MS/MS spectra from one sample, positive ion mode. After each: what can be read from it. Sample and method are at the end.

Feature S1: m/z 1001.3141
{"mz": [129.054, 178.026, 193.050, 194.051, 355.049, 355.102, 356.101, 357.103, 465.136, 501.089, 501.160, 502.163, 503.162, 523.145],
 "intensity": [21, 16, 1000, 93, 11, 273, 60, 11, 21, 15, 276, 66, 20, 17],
 "ann": ["", "", "C10H9O4+", "", "", "C16H19O9+", "", "", "", "", "", "", "", ""]}
-> The ion is C44H57O26+. Class: Coumarins and derivatives. (p = 0.99). RT = 102 s.
Candidates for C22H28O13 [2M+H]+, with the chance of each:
- COc1cc2ccc(=O)oc2cc1OC1OC(COC2OC(C)C(O)C(O)C2O)C(O)C(O)C1O: 30%
- something else: 70%

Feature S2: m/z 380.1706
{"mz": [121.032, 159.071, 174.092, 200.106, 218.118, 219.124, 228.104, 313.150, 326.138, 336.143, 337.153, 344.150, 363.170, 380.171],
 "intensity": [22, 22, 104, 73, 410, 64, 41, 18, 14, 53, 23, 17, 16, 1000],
 "ann": ["", "", "C11H12NO+", "C13H14NO+", "C13H16NO2+", "C10H19O5+", "C14H14NO2+", "", "", "C17H22NO6+ (loss of C2H4O)", "", "C19H22NO5+ (loss of 2 H2O)", "", "C19H26NO7+ precursor"]}
-> Likely formula C19H25NO7 ([M+H]+, ion C19H26NO7+). (p = 0.93). RT = 97 s

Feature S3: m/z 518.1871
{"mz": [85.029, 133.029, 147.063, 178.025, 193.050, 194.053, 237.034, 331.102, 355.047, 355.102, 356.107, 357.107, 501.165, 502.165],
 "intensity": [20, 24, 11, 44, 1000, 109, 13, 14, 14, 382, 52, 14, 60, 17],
 "ann": ["", "", "", "", "C10H9O4+", "", "", "", "", "C16H19O9+", "", "", "C22H29O13+ (loss of NH3)", ""]}
-> Likely formula C22H28O13 ([M+NH4]+, ion C22H32NO13+). Class: Coumarins and derivatives. (p = 1.00). RT = 100 s.
Candidates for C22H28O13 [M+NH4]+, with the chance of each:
- COc1cc2ccc(=O)oc2cc1OC1OC(COC2OC(C)C(O)C(O)C2O)C(O)C(O)C1O: 19%
- COc1cc2oc(=O)ccc2cc1OC1OC(COC2OC(C)C(O)C(O)C2O)C(O)C(O)C1O (in silico): 3%
- something else: 78%

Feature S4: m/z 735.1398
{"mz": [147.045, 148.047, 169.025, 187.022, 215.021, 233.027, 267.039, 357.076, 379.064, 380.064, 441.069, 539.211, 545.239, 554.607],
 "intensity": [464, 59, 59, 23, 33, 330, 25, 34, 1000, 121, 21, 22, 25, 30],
 "ann": ["C9H7O2+", "", "C9H6NaO2+", "", "", "C6H10NaO8+", "", "", "", "", "", "", "", ""]}
-> The ion is C30H32NaO20+. (p = 0.98). RT = 84 s

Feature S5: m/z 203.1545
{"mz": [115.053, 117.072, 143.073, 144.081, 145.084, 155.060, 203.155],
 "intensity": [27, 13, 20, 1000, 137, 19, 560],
 "ann": ["", "", "", "C10H10N+ (loss of C3H9N)", "", "", "C13H19N2+ precursor"]}
-> The ion is C13H19N2+. Class: Indoles and derivatives. (p = 1.00). RT = 95 s.
Candidates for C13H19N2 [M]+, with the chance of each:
- N,N,N-trimethyltryptamine, C[N+](C)(C)CCc1c[nH]c2ccccc12: 30%
- something else: 70%

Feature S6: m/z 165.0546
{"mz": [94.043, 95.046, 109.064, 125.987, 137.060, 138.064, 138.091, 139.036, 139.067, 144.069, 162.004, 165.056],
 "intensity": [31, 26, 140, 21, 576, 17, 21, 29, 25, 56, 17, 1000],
 "ann": ["", "", "C7H9O+ (loss of C2O2)", "", "C8H9O2+ (loss of CO)", "", "", "", "", "", "", "C9H9O3+ precursor"]}
-> The ion is C9H9O3+. (p = 1.00). RT = 87 s

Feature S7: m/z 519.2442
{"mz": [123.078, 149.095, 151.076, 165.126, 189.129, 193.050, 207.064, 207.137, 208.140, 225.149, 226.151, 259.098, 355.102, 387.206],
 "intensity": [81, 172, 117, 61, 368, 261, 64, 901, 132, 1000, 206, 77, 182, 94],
 "ann": ["", "", "C9H11O2+", "C11H17O+", "C13H17O+", "C10H9O4+", "C11H11O4+", "C13H19O2+", "", "C13H21O3+", "", "C15H15O4+", "", ""]}
-> Likely formula C24H38O12 ([M+H]+, ion C24H39O12+). (p = 0.90). RT = 123 s

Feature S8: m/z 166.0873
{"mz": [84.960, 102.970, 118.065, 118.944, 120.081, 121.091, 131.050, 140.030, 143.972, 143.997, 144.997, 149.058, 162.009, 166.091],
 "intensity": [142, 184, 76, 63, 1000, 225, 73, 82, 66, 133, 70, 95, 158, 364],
 "ann": ["", "", "C8H8N+ (loss of CH4O2)", "", "C8H10N+ (loss of CH2O2)", "", "C9H7O+ (loss of H2O + NH3)", "", "", "", "", "", "", ""]}
-> Likely formula C9H11NO2 ([M+H]+, ion C9H12NO2+). (p = 0.93). RT = 41 s

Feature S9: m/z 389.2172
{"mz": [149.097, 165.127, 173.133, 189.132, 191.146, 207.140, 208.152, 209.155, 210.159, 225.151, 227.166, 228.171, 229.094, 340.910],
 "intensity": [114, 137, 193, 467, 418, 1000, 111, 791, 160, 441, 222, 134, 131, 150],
 "ann": ["C10H13O+", "C11H17O+", "C13H17+", "", "", "C13H19O2+", "", "C13H21O2+", "", "", "C13H23O3+", "", "C7H17O8+", ""]}
-> The ion is C19H33O8+. (p = 0.93). RT = 125 s.
Candidates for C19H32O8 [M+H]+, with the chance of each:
- Phlomuroside, CC(C=CC12OC1(C)CC(O)CC2(C)C)OC1OC(CO)C(O)C(O)C1O: 8%
- 5a,6a-Epoxy-7E-megastigmene-3a,9e-diol 3-glucoside, CC(O)C=CC12OC1(C)CC(OC1OC(CO)C(O)C(O)C1O)CC2(C)C: 4%
- something else: 88%

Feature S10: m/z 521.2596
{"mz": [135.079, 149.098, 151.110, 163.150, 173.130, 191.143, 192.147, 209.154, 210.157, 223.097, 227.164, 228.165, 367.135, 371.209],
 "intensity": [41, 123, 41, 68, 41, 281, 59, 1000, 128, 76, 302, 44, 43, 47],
 "ann": ["", "", "", "", "", "C13H19O+", "", "C13H21O2+", "", "C12H15O4+", "C13H23O3+", "", "", "C19H31O7+"]}
-> Likely formula C24H40O12 ([M+H]+, ion C24H41O12+). (p = 0.95). RT = 124 s

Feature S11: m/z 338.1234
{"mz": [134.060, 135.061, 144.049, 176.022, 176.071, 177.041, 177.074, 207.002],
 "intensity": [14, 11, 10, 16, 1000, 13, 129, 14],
 "ann": ["", "", "", "", "C10H10NO2+", "", "", ""]}
-> Likely formula C16H19NO7 ([M+H]+, ion C16H20NO7+). (p = 0.98). RT = 107 s.
Candidates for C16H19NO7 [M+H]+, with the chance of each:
- Cn1c(=O)cc(OC2OC(CO)C(O)C(O)C2O)c2ccccc21 (in silico): 14%
- something else: 86%

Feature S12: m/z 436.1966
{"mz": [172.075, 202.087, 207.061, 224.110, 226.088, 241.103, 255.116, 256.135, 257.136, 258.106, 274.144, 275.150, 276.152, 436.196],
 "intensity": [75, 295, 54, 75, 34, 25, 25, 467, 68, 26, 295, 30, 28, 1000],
 "ann": ["C11H10NO+", "C12H12NO2+", "", "", "C14H12NO2+", "C19H13+", "C20H15+", "C16H18NO2+", "", "", "C16H20NO3+", "", "", "C22H30NO8+ precursor"]}
-> Likely formula C22H29NO8 ([M+H]+, ion C22H30NO8+). Class: Quinolines and derivatives. (p = 0.92). RT = 99 s

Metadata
Sample origin: Citrus sinensis
Acquired on: maXis 4G
Preparation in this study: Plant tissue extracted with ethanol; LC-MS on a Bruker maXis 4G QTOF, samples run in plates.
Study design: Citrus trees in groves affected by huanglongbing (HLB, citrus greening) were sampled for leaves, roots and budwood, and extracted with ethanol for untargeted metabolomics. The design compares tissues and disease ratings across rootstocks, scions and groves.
Genotype: rootstock: Swingle
Material: Roots
Health: Unclassified
Strain: Valencia
Hlb disease rating: 2.5
Project: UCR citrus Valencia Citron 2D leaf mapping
